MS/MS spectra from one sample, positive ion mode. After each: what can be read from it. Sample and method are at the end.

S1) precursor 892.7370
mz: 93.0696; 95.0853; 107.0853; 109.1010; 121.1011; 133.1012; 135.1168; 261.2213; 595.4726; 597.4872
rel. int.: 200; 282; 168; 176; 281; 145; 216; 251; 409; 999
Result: Assigned ions: 597.4872 C39H65O4+, 595.4726 C39H63O4+. triacylglycerol; TG 54:8; C57H94O6; [M+NH4]+. tR 25.9 min.

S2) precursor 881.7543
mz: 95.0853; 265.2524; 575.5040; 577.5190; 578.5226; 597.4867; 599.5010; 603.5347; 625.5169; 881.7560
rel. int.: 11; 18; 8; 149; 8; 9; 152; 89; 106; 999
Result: Assigned ions: 625.5169 C39H70NaO4+, 603.5347 C39H71O4+, 597.4867 C37H66NaO4+, 577.5190 C37H69O4+, 265.2524 C18H33O+, 95.0853 C7H11+. Likely formula C55H102O6 ([M+Na]+, ion C55H102NaO6+). tR 28.1 min.

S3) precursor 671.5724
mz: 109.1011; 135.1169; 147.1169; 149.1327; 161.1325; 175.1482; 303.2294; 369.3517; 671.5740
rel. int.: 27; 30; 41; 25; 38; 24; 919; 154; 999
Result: [M+Na]+ of C45H76O2. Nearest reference: CE 18:2; the fit is partial. tR 28.9 min.

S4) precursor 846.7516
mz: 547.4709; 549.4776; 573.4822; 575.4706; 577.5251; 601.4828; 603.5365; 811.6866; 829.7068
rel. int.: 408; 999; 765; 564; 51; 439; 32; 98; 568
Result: triacylglycerol; TG 50:3; C53H96O6; [M+NH4]+. tR 27.2 min.

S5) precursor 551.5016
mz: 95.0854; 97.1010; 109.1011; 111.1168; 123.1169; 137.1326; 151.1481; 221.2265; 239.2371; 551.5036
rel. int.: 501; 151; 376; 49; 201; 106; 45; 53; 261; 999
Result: Peaks explained: 239.2371 C16H31O+, 109.1011 C8H13+, 95.0854 C7H11+. Composition C35H67O4+; not identified further. Likely class: Glycerolipids. tR 28.1 min.

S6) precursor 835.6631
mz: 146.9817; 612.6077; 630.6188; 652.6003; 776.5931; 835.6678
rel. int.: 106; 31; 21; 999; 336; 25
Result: Fragments: 776.5931 C44H84NNaO6P+, 146.9817 C2H5NaO4P+. [M+Na]+ of SM 42:2;O2, C47H93N2O6P. tR 23.3 min.

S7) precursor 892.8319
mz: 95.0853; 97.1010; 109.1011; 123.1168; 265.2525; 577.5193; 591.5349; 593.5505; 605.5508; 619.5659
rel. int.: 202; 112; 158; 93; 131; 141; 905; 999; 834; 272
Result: Main product ions: 605.5508 C39H73O4+, 593.5505 C38H73O4+, 591.5349 C38H71O4+. [M+NH4]+ of TG 53:1, C56H106O6 (rule-based lipid annotation). tR 28.8 min.

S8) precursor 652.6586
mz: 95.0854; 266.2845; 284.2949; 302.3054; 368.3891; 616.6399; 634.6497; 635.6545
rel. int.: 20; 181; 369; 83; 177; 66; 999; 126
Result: Main product ions: 634.6497 C42H84NO2+, 368.3891 C24H50NO+, 284.2949 C18H38NO+, 266.2845 C18H36N+. Cer 42:0;O2, C42H85NO3, [M+H]+ (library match). tR 25.5 min.

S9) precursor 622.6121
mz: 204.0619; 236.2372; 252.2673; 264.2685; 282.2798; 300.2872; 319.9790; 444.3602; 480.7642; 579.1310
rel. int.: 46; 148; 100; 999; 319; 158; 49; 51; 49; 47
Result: Peaks explained: 282.2798 C18H36NO+, 264.2685 C18H34N+, 236.2372 C16H30N+. Cer 18:1;O2/22:0, C40H79NO3, [M+H]+; ceramide by its class-specific fragments. tR 24.5 min.

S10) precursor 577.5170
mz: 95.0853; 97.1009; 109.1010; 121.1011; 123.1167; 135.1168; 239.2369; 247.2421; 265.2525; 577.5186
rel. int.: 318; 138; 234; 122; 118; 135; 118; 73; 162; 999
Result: Fragment formulas: 265.2525 C18H33O+, 135.1168 C10H15+, 121.1011 C9H13+, 109.1010 C8H13+, 97.1009 C7H13+, 95.0853 C7H11+. Composition C37H69O4+; not identified further. tR 23.2 min.

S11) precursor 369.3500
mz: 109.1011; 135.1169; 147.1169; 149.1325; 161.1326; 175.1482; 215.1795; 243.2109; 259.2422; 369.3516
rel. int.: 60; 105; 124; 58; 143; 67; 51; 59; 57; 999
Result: Assigned ions: 175.1482 C13H19+, 161.1326 C12H17+, 147.1169 C11H15+, 135.1169 C10H15+. Composition C27H45+; not identified further. Likely class: Steroids and steroid derivatives. tR 25.7 min.

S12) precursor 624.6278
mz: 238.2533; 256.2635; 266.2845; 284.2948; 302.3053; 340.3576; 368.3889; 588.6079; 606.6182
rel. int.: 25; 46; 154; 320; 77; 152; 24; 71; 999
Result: Neutral losses: H2O (water) to 606.6182, H4O2 (two waters) to 588.6079. C40H81NO3, seen as [M+H]+: Cer 40:0;O2. tR 24.8 min.

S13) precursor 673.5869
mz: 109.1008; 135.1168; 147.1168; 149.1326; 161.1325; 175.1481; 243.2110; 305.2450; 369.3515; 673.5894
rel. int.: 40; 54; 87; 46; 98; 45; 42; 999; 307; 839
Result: Fragments: 369.3515 C27H45+, 305.2450 C18H34NaO2+, 161.1325 C12H17+, 147.1168 C11H15+. Likely formula C45H78O2 ([M+Na]+, ion C45H78NaO2+). Likely class: Steroids and steroid derivatives. tR 29.1 min.

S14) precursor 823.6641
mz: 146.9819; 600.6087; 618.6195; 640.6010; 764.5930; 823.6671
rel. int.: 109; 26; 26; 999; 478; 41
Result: Fragment formulas: 764.5930 C43H84NNaO6P+, 146.9819 C2H5NaO4P+. Likely formula C46H93N2O6P ([M+Na]+, ion C46H93N2NaO6P+). Likely class: Sphingolipids. tR 23.7 min.

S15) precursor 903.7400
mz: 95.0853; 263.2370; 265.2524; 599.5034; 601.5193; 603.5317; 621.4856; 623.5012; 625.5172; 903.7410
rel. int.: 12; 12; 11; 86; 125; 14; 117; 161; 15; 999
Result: Likely formula C57H100O6 ([M+Na]+, ion C57H100NaO6+). Likely class: Glycerolipids. tR 27.3 min.

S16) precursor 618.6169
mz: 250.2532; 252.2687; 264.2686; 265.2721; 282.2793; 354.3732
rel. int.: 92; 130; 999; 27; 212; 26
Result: Fragment formulas: 282.2793 C18H36NO+, 264.2686 C18H34N+, 252.2687 C17H34N+, 250.2532 C17H32N+. Level 3: Cer 18:1;O2/23:0 | C41H81NO3 | [M+H-H2O]+. tR 24.8 min.

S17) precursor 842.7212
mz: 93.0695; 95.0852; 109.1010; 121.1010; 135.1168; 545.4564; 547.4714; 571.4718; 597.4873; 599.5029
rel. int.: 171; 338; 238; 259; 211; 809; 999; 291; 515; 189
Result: Main product ions: 597.4873 C39H65O4+, 547.4714 C35H63O4+, 545.4564 C35H61O4+. [M+NH4]+ of TG 50:5, C53H92O6 (rule-based lipid annotation). tR 26.3 min.

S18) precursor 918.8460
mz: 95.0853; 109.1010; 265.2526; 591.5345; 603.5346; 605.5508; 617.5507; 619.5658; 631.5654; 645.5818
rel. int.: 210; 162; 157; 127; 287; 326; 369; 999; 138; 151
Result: Main product ions: 619.5658 C40H75O4+, 617.5507 C40H73O4+, 605.5508 C39H73O4+, 603.5346 C39H71O4+, 109.1010 C8H13+, 95.0853 C7H11+. triacylglycerol; TG 55:2; C58H108O6; [M+NH4]+. tR 28.9 min.

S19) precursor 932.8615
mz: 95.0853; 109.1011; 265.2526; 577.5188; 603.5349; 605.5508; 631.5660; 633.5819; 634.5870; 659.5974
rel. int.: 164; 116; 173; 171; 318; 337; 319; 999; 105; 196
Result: Peaks explained: 633.5819 C41H77O4+, 631.5660 C41H75O4+, 605.5508 C39H73O4+, 603.5349 C39H71O4+. Lipid: TG 56:2 (C59H110O6, [M+NH4]+). tR 29.2 min.

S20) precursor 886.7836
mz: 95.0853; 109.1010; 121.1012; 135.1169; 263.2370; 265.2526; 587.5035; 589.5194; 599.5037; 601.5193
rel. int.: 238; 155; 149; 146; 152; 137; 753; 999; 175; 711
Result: Main product ions: 589.5194 C38H69O4+, 587.5035 C38H67O4+. Level 3: TG 53:4 | C56H100O6 | [M+NH4]+. Only the total of carbons and double bonds is known. tR 27.4 min.

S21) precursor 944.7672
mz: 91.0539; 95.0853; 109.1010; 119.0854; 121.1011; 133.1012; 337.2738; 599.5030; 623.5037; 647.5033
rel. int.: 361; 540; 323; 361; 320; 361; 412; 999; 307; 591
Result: Fragment formulas: 647.5033 C43H67O4+, 599.5030 C39H67O4+, 337.2738 C21H37O3+, 133.1012 C10H13+, 95.0853 C7H11+, 91.0539 C7H7+. Level 3: TG 58:10 | C61H98O6 | [M+NH4]+. tR 26.4 min.

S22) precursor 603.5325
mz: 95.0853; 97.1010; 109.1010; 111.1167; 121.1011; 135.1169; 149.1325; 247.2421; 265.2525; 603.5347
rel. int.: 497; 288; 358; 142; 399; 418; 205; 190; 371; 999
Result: Fragment formulas: 135.1169 C10H15+, 95.0853 C7H11+. Likely formula C39H72O5 ([M+H-H2O]+, ion C39H71O4+). Likely class: Glycerolipids. tR 23.3 min.

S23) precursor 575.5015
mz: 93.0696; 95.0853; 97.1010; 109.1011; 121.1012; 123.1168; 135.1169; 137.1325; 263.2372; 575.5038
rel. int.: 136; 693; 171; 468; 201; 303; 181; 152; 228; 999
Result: Assigned ions: 263.2372 C18H31O+, 135.1169 C10H15+, 123.1168 C9H15+, 121.1012 C9H13+, 109.1011 C8H13+, 95.0853 C7H11+. Composition C37H67O4+; not identified further. Likely class: Glycerolipids. tR 27.3 min.

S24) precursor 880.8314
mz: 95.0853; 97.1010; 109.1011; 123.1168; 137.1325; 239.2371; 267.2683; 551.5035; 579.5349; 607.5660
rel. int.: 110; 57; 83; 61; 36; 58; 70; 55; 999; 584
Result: Fragments: 607.5660 C39H75O4+, 579.5349 C37H71O4+, 95.0853 C7H11+. triacylglycerol; TG 52:0; C55H106O6; [M+NH4]+. tR 29.2 min.

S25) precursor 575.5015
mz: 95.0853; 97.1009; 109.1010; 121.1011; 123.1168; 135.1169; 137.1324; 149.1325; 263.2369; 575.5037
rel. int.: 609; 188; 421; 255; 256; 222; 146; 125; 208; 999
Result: Main product ions: 263.2369 C18H31O+, 135.1169 C10H15+, 123.1168 C9H15+, 121.1011 C9H13+, 109.1010 C8H13+, 95.0853 C7H11+. Composition C37H67O4+; not identified further. Likely class: Glycerolipids. tR 27.6 min.

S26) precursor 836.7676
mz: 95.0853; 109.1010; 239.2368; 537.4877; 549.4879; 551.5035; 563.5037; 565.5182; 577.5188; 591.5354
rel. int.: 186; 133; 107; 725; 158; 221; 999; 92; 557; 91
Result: Fragments: 577.5188 C37H69O4+, 563.5037 C36H67O4+, 551.5035 C35H67O4+, 549.4879 C35H65O4+, 537.4877 C34H65O4+, 95.0853 C7H11+. triacylglycerol; TG 49:1; C52H98O6; [M+NH4]+. tR 27.8 min.

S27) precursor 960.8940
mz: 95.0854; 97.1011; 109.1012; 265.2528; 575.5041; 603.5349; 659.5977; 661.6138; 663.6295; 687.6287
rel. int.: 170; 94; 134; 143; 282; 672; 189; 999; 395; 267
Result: Peaks explained: 663.6295 C43H83O4+, 661.6138 C43H81O4+, 603.5349 C39H71O4+, 575.5041 C37H67O4+. Lipid: TG 58:2 (C61H114O6, [M+NH4]+). tR 30.0 min.

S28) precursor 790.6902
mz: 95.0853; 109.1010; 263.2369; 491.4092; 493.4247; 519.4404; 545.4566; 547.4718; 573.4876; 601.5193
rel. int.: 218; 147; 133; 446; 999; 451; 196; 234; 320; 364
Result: Fragments: 601.5193 C39H69O4+, 519.4404 C33H59O4+, 493.4247 C31H57O4+, 491.4092 C31H55O4+. triacylglycerol; TG 46:3; C49H88O6; [M+NH4]+. tR 26.0 min.

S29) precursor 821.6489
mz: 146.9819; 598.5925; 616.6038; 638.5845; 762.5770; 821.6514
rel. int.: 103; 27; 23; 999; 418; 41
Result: Main product ions: 762.5770 C43H82NNaO6P+, 146.9819 C2H5NaO4P+. Likely formula C46H91N2O6P ([M+Na]+, ion C46H91N2NaO6P+). Likely class: Sphingolipids. tR 22.8 min.

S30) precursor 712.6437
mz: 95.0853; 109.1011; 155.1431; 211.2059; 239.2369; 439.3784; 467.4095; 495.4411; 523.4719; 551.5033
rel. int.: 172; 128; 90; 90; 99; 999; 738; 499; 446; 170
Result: Main product ions: 523.4719 C33H63O4+, 495.4411 C31H59O4+, 467.4095 C29H55O4+, 439.3784 C27H51O4+. triacylglycerol; TG 40:0; C43H82O6; [M+NH4]+. tR 25.9 min.

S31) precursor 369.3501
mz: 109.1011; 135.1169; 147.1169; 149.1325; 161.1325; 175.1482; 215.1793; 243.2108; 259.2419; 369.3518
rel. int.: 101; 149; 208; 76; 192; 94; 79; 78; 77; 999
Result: Assigned ions: 161.1325 C12H17+, 147.1169 C11H15+, 135.1169 C10H15+, 109.1011 C8H13+. Composition C27H45+; not identified further. tR 28.2 min.

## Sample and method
MS platform: LTQ Velos ETD
Run type: pooled QC
Method: LC-MS/MS lipidomics positive mode
Title: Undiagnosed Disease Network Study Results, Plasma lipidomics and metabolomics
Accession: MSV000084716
